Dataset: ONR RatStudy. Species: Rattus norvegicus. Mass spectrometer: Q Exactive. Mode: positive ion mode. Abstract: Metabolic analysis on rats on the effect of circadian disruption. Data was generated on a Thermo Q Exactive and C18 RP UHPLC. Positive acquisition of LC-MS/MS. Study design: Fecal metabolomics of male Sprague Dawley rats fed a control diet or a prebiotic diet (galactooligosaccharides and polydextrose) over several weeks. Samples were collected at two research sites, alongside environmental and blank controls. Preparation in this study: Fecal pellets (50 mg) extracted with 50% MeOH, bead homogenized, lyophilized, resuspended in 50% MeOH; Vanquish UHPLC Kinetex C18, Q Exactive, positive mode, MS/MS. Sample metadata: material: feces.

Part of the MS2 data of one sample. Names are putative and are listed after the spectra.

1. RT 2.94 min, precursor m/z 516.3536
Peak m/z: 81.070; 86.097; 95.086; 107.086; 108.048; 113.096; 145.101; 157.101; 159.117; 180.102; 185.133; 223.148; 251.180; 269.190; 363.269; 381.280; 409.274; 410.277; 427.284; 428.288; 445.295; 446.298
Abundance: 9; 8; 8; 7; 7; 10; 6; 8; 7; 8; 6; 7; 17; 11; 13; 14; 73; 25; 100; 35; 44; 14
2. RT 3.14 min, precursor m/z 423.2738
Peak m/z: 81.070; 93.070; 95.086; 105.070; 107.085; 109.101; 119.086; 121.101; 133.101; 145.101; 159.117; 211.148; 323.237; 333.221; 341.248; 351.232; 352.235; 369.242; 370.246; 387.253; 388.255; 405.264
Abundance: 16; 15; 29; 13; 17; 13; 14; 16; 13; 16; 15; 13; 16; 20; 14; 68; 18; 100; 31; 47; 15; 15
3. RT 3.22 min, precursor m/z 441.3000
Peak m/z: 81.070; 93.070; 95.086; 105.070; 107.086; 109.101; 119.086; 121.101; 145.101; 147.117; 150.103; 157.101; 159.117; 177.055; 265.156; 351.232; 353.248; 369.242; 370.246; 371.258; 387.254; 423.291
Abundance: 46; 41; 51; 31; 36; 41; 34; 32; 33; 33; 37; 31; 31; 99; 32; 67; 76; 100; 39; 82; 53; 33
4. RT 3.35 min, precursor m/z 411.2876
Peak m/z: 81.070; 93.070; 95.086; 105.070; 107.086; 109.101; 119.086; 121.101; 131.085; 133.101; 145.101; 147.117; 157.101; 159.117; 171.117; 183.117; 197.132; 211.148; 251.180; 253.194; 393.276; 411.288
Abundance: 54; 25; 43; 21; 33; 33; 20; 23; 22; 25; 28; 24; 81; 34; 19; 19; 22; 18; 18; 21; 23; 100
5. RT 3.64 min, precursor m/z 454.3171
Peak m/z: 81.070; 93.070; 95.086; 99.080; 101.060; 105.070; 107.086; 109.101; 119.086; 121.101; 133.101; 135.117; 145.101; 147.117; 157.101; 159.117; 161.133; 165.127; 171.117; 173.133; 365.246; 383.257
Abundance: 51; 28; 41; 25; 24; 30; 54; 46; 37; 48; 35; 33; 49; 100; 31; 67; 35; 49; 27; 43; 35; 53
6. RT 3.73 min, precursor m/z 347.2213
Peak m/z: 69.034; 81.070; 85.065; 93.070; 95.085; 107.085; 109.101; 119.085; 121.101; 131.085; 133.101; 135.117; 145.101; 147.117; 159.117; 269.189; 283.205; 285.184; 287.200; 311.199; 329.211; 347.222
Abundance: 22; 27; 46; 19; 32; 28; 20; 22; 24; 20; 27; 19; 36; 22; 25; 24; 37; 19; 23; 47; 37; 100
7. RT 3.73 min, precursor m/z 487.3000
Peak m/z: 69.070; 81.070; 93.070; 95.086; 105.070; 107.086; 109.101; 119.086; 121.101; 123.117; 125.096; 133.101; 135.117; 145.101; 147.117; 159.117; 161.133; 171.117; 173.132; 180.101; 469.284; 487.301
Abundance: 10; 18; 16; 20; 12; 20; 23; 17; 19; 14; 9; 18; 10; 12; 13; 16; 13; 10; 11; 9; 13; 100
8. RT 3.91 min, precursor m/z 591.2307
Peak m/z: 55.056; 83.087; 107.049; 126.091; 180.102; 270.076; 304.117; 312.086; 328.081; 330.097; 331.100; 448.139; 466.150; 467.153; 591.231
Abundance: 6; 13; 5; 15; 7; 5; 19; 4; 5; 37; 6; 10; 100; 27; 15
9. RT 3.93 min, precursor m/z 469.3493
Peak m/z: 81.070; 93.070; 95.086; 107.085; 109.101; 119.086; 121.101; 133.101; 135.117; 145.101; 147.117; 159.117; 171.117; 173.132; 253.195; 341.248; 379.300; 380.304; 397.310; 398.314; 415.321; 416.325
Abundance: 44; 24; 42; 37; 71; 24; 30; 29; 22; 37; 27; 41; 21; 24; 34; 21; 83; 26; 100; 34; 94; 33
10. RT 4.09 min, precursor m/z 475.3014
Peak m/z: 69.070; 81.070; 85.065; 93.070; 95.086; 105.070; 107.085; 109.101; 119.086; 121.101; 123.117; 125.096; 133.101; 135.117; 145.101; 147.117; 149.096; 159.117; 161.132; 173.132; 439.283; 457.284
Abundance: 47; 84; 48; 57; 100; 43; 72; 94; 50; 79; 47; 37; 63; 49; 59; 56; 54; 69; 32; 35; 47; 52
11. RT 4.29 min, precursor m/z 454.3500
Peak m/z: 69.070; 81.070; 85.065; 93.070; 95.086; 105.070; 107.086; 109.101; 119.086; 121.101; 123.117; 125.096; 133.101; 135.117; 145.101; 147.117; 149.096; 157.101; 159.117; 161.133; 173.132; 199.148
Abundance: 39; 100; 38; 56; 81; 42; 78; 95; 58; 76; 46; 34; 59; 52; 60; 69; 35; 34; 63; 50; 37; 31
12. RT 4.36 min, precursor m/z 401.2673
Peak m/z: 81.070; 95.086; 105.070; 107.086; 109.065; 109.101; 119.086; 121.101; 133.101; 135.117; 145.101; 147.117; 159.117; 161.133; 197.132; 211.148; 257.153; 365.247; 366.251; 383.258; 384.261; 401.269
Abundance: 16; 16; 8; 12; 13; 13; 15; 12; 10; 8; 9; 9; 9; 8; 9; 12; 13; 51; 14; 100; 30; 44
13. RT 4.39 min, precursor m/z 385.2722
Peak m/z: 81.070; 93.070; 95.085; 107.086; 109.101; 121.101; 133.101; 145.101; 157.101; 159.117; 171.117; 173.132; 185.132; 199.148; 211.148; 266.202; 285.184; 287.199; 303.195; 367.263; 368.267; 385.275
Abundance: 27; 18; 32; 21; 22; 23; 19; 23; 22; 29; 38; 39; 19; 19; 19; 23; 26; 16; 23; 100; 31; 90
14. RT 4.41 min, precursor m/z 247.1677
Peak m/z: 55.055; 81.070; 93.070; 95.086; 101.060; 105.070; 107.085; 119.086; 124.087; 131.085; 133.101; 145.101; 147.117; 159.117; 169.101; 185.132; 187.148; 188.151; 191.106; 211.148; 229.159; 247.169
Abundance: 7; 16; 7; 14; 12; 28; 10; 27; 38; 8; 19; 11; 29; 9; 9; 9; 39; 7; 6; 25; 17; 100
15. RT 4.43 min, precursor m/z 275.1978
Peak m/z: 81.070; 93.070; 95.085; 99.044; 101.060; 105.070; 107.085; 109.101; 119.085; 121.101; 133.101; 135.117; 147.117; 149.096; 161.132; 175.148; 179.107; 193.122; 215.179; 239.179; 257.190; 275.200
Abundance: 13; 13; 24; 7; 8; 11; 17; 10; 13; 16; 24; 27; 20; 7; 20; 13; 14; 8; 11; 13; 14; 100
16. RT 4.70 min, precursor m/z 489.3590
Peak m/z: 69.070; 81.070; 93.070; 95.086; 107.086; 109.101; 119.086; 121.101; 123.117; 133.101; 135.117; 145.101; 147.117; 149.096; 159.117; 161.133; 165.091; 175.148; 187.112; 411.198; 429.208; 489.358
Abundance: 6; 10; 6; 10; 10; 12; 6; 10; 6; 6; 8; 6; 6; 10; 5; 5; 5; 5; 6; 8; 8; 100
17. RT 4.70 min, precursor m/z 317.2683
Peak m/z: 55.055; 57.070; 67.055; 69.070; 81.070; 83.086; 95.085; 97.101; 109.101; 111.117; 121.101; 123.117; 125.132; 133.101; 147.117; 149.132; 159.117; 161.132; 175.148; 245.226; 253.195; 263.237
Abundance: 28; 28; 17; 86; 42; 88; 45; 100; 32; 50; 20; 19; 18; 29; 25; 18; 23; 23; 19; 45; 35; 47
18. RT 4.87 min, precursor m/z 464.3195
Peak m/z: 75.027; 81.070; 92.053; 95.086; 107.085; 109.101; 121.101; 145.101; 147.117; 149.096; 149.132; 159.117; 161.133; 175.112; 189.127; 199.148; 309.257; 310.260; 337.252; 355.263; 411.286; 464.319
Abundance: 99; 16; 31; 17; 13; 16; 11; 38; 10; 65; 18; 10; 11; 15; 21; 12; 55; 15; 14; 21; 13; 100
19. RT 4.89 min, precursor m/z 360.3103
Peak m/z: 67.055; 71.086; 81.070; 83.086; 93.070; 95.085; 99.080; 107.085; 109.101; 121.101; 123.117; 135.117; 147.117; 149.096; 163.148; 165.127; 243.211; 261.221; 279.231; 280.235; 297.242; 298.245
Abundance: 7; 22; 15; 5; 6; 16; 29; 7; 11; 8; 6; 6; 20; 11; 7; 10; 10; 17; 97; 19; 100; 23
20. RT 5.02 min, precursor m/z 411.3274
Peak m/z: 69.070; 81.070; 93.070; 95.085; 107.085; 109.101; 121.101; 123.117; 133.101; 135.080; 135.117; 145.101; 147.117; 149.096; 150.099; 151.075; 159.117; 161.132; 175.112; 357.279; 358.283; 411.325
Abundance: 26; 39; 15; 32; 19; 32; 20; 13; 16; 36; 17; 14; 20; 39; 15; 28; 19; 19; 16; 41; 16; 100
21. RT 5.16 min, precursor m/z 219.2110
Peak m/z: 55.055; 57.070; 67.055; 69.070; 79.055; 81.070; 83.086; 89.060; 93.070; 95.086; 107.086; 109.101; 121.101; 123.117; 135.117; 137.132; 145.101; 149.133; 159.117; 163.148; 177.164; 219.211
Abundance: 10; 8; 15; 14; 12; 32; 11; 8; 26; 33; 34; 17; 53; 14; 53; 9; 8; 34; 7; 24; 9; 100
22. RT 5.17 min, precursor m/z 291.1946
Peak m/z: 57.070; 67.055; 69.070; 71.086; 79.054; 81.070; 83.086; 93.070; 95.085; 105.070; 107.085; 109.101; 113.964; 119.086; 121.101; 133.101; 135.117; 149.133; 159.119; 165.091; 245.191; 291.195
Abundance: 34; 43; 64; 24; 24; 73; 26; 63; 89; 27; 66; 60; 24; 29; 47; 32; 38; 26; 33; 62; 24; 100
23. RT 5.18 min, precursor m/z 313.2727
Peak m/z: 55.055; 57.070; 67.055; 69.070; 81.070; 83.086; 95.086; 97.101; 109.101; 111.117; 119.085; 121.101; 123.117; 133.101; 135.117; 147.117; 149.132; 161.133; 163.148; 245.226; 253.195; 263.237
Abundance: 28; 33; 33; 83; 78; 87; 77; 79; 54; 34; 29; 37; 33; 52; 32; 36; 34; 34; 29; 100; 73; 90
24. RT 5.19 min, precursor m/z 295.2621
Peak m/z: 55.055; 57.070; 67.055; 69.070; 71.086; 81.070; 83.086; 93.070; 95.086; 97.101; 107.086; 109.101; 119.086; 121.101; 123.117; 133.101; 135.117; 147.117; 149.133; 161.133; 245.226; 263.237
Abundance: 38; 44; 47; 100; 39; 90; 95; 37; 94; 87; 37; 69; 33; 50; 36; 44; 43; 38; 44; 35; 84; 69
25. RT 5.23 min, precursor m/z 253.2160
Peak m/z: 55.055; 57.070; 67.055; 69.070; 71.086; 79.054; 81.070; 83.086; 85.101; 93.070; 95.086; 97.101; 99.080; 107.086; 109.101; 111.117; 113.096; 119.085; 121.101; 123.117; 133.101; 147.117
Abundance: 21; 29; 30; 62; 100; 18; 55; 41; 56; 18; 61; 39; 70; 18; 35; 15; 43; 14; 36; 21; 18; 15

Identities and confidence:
1 (516.3536): Composition C27H50NO8+; not identified further. Likely class: Steroids and steroid derivatives. Estimated probability 0.91.
Fragment ions: 445.295 = C27H41O5+ (H9NO3 lost); 427.284 = C27H39O4+ (H11NO4 lost); 381.280 = C26H37O2+; 269.190 = C19H25O+; 251.180 = C19H23+; 223.148 = C17H19+; 185.133 = C14H17+; 180.102 = C10H14NO2+; 159.117 = C12H15+; 157.101 = C12H13+; 145.101 = C11H13+; 113.096 = C7H13O+; 107.086 = C8H11+; 95.086 = C7H11+; 81.070 = C6H9+
2 (423.2738): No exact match. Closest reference: a known compound, CC(CCC(=O)O)C1CCC2C3C(=O)C(O)C4CC(O)CCC4(C)C3CCC12C ([M+H]+ 407.2792), shifted by +15.9949 (+O). (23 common, 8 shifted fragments) Formula C24H38O6, [M+H]+. The link is tentative.
Fragment ions: 405.264 = C24H37O5+ (H2O lost); 387.253 = C24H35O4+ (2 H2O lost); 369.242 = C24H33O3+ (3 H2O lost); 351.232 = C24H31O2+ (H8O4 lost); 341.248 = C23H33O2+ (CH6O4 lost); 333.221 = C24H29O+ (H10O5 lost); 323.237 = C23H31O+; 211.148 = C16H19+; 159.117 = C12H15+; 145.101 = C11H13+; 133.101 = C10H13+; 119.086 = C9H11+; 109.101 = C8H13+; 107.085 = C8H11+; 105.070 = C8H9+; 95.086 = C7H11+; 93.070 = C7H9+; 81.070 = C6H9+
3 (441.3000): Tentative composition C28H41O4+. Estimated probability 0.56.
Fragment ions: 423.291 = C28H39O3+ (H2O lost); 387.254 = C24H35O4+ (C4H6 lost); 371.258 = C24H35O3+ (C4H6O lost); 369.242 = C24H33O3+ (C4H8O lost); 353.248 = C24H33O2+ (C4H8O2 lost); 351.232 = C24H31O2+ (C4H10O2 lost); 177.055 = C10H9O3+; 159.117 = C12H15+; 157.101 = C12H13+; 147.117 = C11H15+; 145.101 = C11H13+; 119.086 = C9H11+; 109.101 = C8H13+; 107.086 = C8H11+; 105.070 = C8H9+; 95.086 = C7H11+; 93.070 = C7H9+; 81.070 = C6H9+
4 (411.2876): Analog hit: Iloprost | CC#CCC(C)C(O)C=CC1C(O)CC2CC(=CCCCC(=O)O)CC21 | [M+H-H2O]+ | delta +68.0626 | +C5H8. (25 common, 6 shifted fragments) That gives C27H39O3+. The formula is firmer than the structure.
Fragment ions: 411.288 = precursor; 253.194 = C19H25+; 251.180 = C19H23+; 211.148 = C16H19+; 197.132 = C15H17+; 183.117 = C14H15+; 171.117 = C13H15+; 159.117 = C12H15+; 157.101 = C12H13+; 147.117 = C11H15+; 145.101 = C11H13+; 133.101 = C10H13+; 131.085 = C10H11+; 119.086 = C9H11+; 109.101 = C8H13+; 107.086 = C8H11+; 105.070 = C8H9+; 95.086 = C7H11+; 93.070 = C7H9+; 81.070 = C6H9+
5 (454.3171): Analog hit: cholic acid | CC(CCC(=O)O)C1CCC2C3C(O)CC4CC(O)CCC4(C)C3CC(O)C12C | [M+NH4]+ | delta +27.9949 | +CO. (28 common, 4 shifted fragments) Ion C25H44NO6+, neutral C25H40O6. Treat the relationship as a lead only.
Fragment ions: 383.257 = C25H35O3+ (H9NO3 lost); 365.246 = C25H33O2+ (H11NO4 lost); 173.133 = C13H17+; 171.117 = C13H15+; 161.133 = C12H17+; 159.117 = C12H15+; 157.101 = C12H13+; 147.117 = C11H15+; 145.101 = C11H13+; 135.117 = C10H15+; 133.101 = C10H13+; 119.086 = C9H11+; 109.101 = C8H13+; 107.086 = C8H11+; 105.070 = C8H9+; 101.060 = C5H9O2+; 95.086 = C7H11+; 93.070 = C7H9+; 81.070 = C6H9+
6 (347.2213): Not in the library, but it fragments like Alfaxalone (CC(=O)C1CCC2C3CCC4CC(O)CCC4(C)C3C(=O)CC12C) offset by +13.9793 = +O -H2. 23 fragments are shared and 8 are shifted. So [M+H]+ of C21H30O4. The formula is firmer than the structure.
Fragment ions: 347.222 = precursor; 329.211 = C21H29O3+ (H2O lost); 311.199 = C21H27O2+ (2 H2O lost); 287.200 = C19H27O2+ (C2H4O2 lost); 269.189 = C19H25O+ (C2H6O3 lost); 159.117 = C12H15+; 147.117 = C11H15+; 145.101 = C11H13+; 135.117 = C10H15+; 133.101 = C10H13+; 131.085 = C10H11+; 119.085 = C9H11+; 109.101 = C8H13+; 107.085 = C8H11+; 95.085 = C7H11+; 93.070 = C7H9+; 85.065 = C5H9O+; 81.070 = C6H9+; 69.034 = C4H5O+
7 (487.3000): Ion C27H44NaO6+, likely [M+Na]+ of C27H44O6; structure open. Likely class: Steroids and steroid derivatives. Estimated probability 0.94.
Fragment ions: 487.301 = precursor; 173.132 = C13H17+; 171.117 = C13H15+; 161.133 = C12H17+; 159.117 = C12H15+; 147.117 = C11H15+; 145.101 = C11H13+; 135.117 = C10H15+; 133.101 = C10H13+; 125.096 = C8H13O+; 123.117 = C9H15+; 119.086 = C9H11+; 109.101 = C8H13+; 107.086 = C8H11+; 105.070 = C8H9+; 95.086 = C7H11+; 93.070 = C7H9+; 81.070 = C6H9+; 69.070 = C5H9+
Chance of each structure for C27H44O6 [M+Na]+: CC(C)(O)CCC(O)C(C)(O)C1CCC2C3=CC(=O)C4CC(O)C(O)CC4(C)C3CCC21C 0.05; Ecdysone, CC(C(O)CCC(C)(C)O)C1CCC2(O)C3=CC(=O)C4CC(O)C(O)CC4(C)C3CCC12C 0.04; Ponasterone A, CC(C)CCC(O)C(C)(O)C1CCC2(O)C3=CC(=O)C4CC(O)C(O)CC4(C)C3CCC12C 0.03; 2-Deoxy-20-hydroxyecdysone, CC(C)(O)CCC(O)C(C)(O)C1CCC2(O)C3=CC(=O)C4CC(O)CCC4(C)C3CCC12C 0.03; not listed 0.85
8 (591.2307): Not annotated.
9 (469.3493): Ion C27H49O6+, likely [M+H]+ of C27H48O6; structure open. Likely class: Steroids and steroid derivatives.
Fragment ions: 415.321 = C27H43O3+ (3 H2O lost); 397.310 = C27H41O2+ (H8O4 lost); 379.300 = C27H39O+ (H10O5 lost); 253.195 = C19H25+; 173.132 = C13H17+; 171.117 = C13H15+; 159.117 = C12H15+; 147.117 = C11H15+; 145.101 = C11H13+; 135.117 = C10H15+; 133.101 = C10H13+; 119.086 = C9H11+; 109.101 = C8H13+; 107.085 = C8H11+; 95.086 = C7H11+; 93.070 = C7H9+; 81.070 = C6H9+
10 (475.3014): Ion C26H44NaO6+; neutral C26H44O6, RDBE 5; structure open.
Fragment ions: 173.132 = C13H17+; 161.132 = C12H17+; 159.117 = C12H15+; 149.096 = C10H13O+; 147.117 = C11H15+; 145.101 = C11H13+; 135.117 = C10H15+; 133.101 = C10H13+; 125.096 = C8H13O+; 123.117 = C9H15+; 119.086 = C9H11+; 109.101 = C8H13+; 107.085 = C8H11+; 105.070 = C8H9+; 95.086 = C7H11+; 93.070 = C7H9+; 85.065 = C5H9O+; 81.070 = C6H9+; 69.070 = C5H9+
11 (454.3500): Ion C26H48NO5+, likely [M+NH4]+ of C26H44O5; structure open. Estimated probability 0.88.
Fragment ions: 199.148 = C15H19+; 173.132 = C13H17+; 161.133 = C12H17+; 159.117 = C12H15+; 157.101 = C12H13+; 149.096 = C10H13O+; 147.117 = C11H15+; 145.101 = C11H13+; 135.117 = C10H15+; 133.101 = C10H13+; 125.096 = C8H13O+; 123.117 = C9H15+; 119.086 = C9H11+; 109.101 = C8H13+; 107.086 = C8H11+; 105.070 = C8H9+; 95.086 = C7H11+; 93.070 = C7H9+; 85.065 = C5H9O+; 81.070 = C6H9+; 69.070 = C5H9+
12 (401.2673): Level 3: related to the [M+H-H2O]+ ion of a known compound, CC(CCC(=O)O)C1CCC2C3CC(=O)C4CC(O)CCC4(C)C3CCC12C, with +CO (+27.9949 Da). (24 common, 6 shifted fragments) That gives C25H37O4+. The scaffold is a hypothesis.
Fragment ions: 401.269 = precursor; 383.258 = C25H35O3+ (H2O lost); 365.247 = C25H33O2+ (2 H2O lost); 257.153 = C17H21O2+; 211.148 = C16H19+; 197.132 = C15H17+; 161.133 = C12H17+; 159.117 = C12H15+; 147.117 = C11H15+; 145.101 = C11H13+; 135.117 = C10H15+; 133.101 = C10H13+; 119.086 = C9H11+; 109.101 = C8H13+; 107.086 = C8H11+; 105.070 = C8H9+; 95.086 = C7H11+
13 (385.2722): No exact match. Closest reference: 1beta,3alpha,7alpha-Trihydroxy-5beta-cholan-24-oic Acid, CC(CCC(=O)O)C1CCC2C3C(O)CC4CC(O)CC(O)C4(C)C3CCC12C ([M+H-2H2O]+ 373.2737), shifted by +12.0000 (+C). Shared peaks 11, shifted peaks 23. That gives C25H37O3+. The link is tentative.
Fragment ions: 385.275 = precursor; 367.263 = C25H35O2+ (H2O lost); 285.184 = C19H25O2+; 266.202 = C20H26+•; 211.148 = C16H19+; 199.148 = C15H19+; 185.132 = C14H17+; 173.132 = C13H17+; 171.117 = C13H15+; 159.117 = C12H15+; 157.101 = C12H13+; 145.101 = C11H13+; 133.101 = C10H13+; 109.101 = C8H13+; 107.086 = C8H11+; 95.085 = C7H11+
14 (247.1677): Composition C16H23O2+; not identified further.
Fragment ions: 247.169 = precursor; 229.159 = C16H21O+ (H2O lost); 211.148 = C16H19+ (2 H2O lost); 191.106 = C12H15O2+ (C4H8 lost); 187.148 = C14H19+ (C2H4O2 lost); 185.132 = C14H17+ (C2H6O2 lost); 169.101 = C13H13+ (C3H10O2 lost); 159.117 = C12H15+ (C4H8O2 lost); 147.117 = C11H15+; 145.101 = C11H13+; 133.101 = C10H13+; 131.085 = C10H11+; 119.086 = C9H11+; 107.085 = C8H11+; 105.070 = C8H9+; 101.060 = C5H9O2+; 95.086 = C7H11+; 93.070 = C7H9+; 81.070 = C6H9+; 55.055 = C4H7+
15 (275.1978): Precursor ion composition C16H28NaO2+; no structure assigned.
Fragment ions: 275.200 = precursor; 215.179 = C16H23+ (H5NaO2 lost); 175.148 = C13H19+; 161.132 = C12H17+; 149.096 = C10H13O+; 147.117 = C11H15+; 135.117 = C10H15+; 133.101 = C10H13+; 119.085 = C9H11+; 109.101 = C8H13+; 107.085 = C8H11+; 105.070 = C8H9+; 101.060 = C5H9O2+; 99.044 = C5H7O2+; 95.085 = C7H11+; 93.070 = C7H9+; 81.070 = C6H9+
16 (489.3590): Composition C30H49O5+; not identified further.
Fragment ions: 489.358 = precursor; 187.112 = C13H15O+; 175.148 = C13H19+; 165.091 = C10H13O2+; 161.133 = C12H17+; 159.117 = C12H15+; 149.096 = C10H13O+; 147.117 = C11H15+; 145.101 = C11H13+; 135.117 = C10H15+; 133.101 = C10H13+; 123.117 = C9H15+; 119.086 = C9H11+; 109.101 = C8H13+; 107.086 = C8H11+; 95.086 = C7H11+; 93.070 = C7H9+; 81.070 = C6H9+; 69.070 = C5H9+
17 (317.2683): Ion C18H37O4+, likely [M+H]+ of C18H36O4; structure open.
Fragment ions: 263.237 = C18H31O+ (3 H2O lost); 245.226 = C18H29+ (H8O4 lost); 161.132 = C12H17+; 159.117 = C12H15+; 149.132 = C11H17+; 147.117 = C11H15+; 133.101 = C10H13+; 125.132 = C9H17+; 123.117 = C9H15+; 111.117 = C8H15+; 109.101 = C8H13+; 97.101 = C7H13+; 95.085 = C7H11+; 83.086 = C6H11+; 81.070 = C6H9+; 69.070 = C5H9+; 67.055 = C5H7+; 57.070 = C4H9+; 55.055 = C4H7+
18 (464.3195): Ion C27H46NO3S+, likely [M+H]+ of C27H45NO3S; structure open.
Fragment ions: 464.319 = precursor; 355.263 = C24H35O2+; 337.252 = C24H33O+; 309.257 = C23H33+; 199.148 = C15H19+; 189.127 = C13H17O+; 175.112 = C12H15O+; 161.133 = C12H17+; 159.117 = C12H15+; 149.132 = C11H17+; 149.096 = C10H13O+; 147.117 = C11H15+; 145.101 = C11H13+; 109.101 = C8H13+; 107.085 = C8H11+; 95.086 = C7H11+; 92.053 = C3H10NS+; 81.070 = C6H9+; 75.027 = C3H7S+
Chance of each structure for C27H45NO3S [M+H]+: CSCCNC(=O)CCC(C)C1CCC2C3CCC4CC(O)CCC4(C)C3CC(=O)C12C (in silico) 0.22; not listed 0.78
19 (360.3103): Ion C20H42NO4+, likely [M+NH4]+ of C20H38O4; structure open. Likely class: Fatty Acyls. Estimated probability 0.91.
Fragment ions: 297.242 = C18H33O3+ (C2H9NO lost); 279.231 = C18H31O2+ (C2H11NO2 lost); 261.221 = C18H29O+ (C2H13NO3 lost); 243.211 = C18H27+; 165.127 = C11H17O+; 163.148 = C12H19+; 149.096 = C10H13O+; 147.117 = C11H15+; 135.117 = C10H15+; 123.117 = C9H15+; 109.101 = C8H13+; 107.085 = C8H11+; 99.080 = C6H11O+; 95.085 = C7H11+; 93.070 = C7H9+; 83.086 = C6H11+; 81.070 = C6H9+; 71.086 = C5H11+; 67.055 = C5H7+
20 (411.3274): Composition C28H43O2+; not identified further. Likely class: Steroids and steroid derivatives.
Fragment ions: 411.325 = precursor; 357.279 = C24H37O2+ (C4H6 lost); 175.112 = C12H15O+; 161.132 = C12H17+; 159.117 = C12H15+; 151.075 = C9H11O2+; 149.096 = C10H13O+; 147.117 = C11H15+; 145.101 = C11H13+; 135.117 = C10H15+; 135.080 = C9H11O+; 133.101 = C10H13+; 123.117 = C9H15+; 109.101 = C8H13+; 107.085 = C8H11+; 95.085 = C7H11+; 93.070 = C7H9+; 81.070 = C6H9+; 69.070 = C5H9+
21 (219.2110): Composition C16H27+; not identified further.
Fragment ions: 219.211 = precursor; 177.164 = C13H21+ (C3H6 lost); 163.148 = C12H19+ (C4H8 lost); 149.133 = C11H17+ (C5H10 lost); 137.132 = C10H17+ (C6H10 lost); 135.117 = C10H15+ (C6H12 lost); 123.117 = C9H15+ (C7H12 lost); 109.101 = C8H13+; 107.086 = C8H11+; 95.086 = C7H11+; 93.070 = C7H9+; 83.086 = C6H11+; 81.070 = C6H9+; 79.055 = C6H7+; 69.070 = C5H9+; 67.055 = C5H7+; 57.070 = C4H9+; 55.055 = C4H7+
22 (291.1946): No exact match. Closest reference: FA 18:4 ([M+H]+ 277.2162), shifted by +13.9793 (+O -H2). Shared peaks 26, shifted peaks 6. Likely C18H26O3, observed as [M+H]+. Suggests CH2 oxidized to a carbonyl. The link is tentative.
Fragment ions: 291.195 = precursor; 165.091 = C10H13O2+; 149.133 = C11H17+; 135.117 = C10H15+; 133.101 = C10H13+; 119.086 = C9H11+; 109.101 = C8H13+; 107.085 = C8H11+; 105.070 = C8H9+; 95.085 = C7H11+; 93.070 = C7H9+; 83.086 = C6H11+; 81.070 = C6H9+; 79.054 = C6H7+; 71.086 = C5H11+; 69.070 = C5H9+; 67.055 = C5H7+; 57.070 = C4H9+
23 (313.2727): Composition C19H37O3+; not identified further.
Fragment ions: 263.237 = C18H31O+ (CH6O2 lost); 245.226 = C18H29+ (CH8O3 lost); 163.148 = C12H19+; 161.133 = C12H17+; 149.132 = C11H17+; 147.117 = C11H15+; 135.117 = C10H15+; 133.101 = C10H13+; 123.117 = C9H15+; 119.085 = C9H11+; 111.117 = C8H15+; 109.101 = C8H13+; 97.101 = C7H13+; 95.086 = C7H11+; 83.086 = C6H11+; 81.070 = C6H9+; 69.070 = C5H9+; 67.055 = C5H7+; 57.070 = C4H9+; 55.055 = C4H7+
24 (295.2621): Composition C19H35O2+; not identified further. Likely class: Fatty Acyls. Estimated probability 1.00.
Fragment ions: 263.237 = C18H31O+ (CH4O lost); 245.226 = C18H29+ (CH6O2 lost); 161.133 = C12H17+; 149.133 = C11H17+; 147.117 = C11H15+; 135.117 = C10H15+; 133.101 = C10H13+; 123.117 = C9H15+; 119.086 = C9H11+; 109.101 = C8H13+; 107.086 = C8H11+; 97.101 = C7H13+; 95.086 = C7H11+; 93.070 = C7H9+; 83.086 = C6H11+; 81.070 = C6H9+; 71.086 = C5H11+; 69.070 = C5H9+; 67.055 = C5H7+; 57.070 = C4H9+; 55.055 = C4H7+
25 (253.2160): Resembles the [M+H]+ spectrum of FA 18:1 (m/z 283.2632); the precursor differs by -C2H6. 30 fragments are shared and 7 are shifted. Ion C16H29O2+, neutral C16H28O2. Treat the relationship as a lead only.
Fragment ions: 133.101 = C10H13+; 123.117 = C9H15+; 119.085 = C9H11+; 113.096 = C7H13O+; 111.117 = C8H15+; 109.101 = C8H13+; 107.086 = C8H11+; 99.080 = C6H11O+; 97.101 = C7H13+; 95.086 = C7H11+; 93.070 = C7H9+; 85.101 = C6H13+; 83.086 = C6H11+; 81.070 = C6H9+; 79.054 = C6H7+; 71.086 = C5H11+; 69.070 = C5H9+; 67.055 = C5H7+; 57.070 = C4H9+; 55.055 = C4H7+
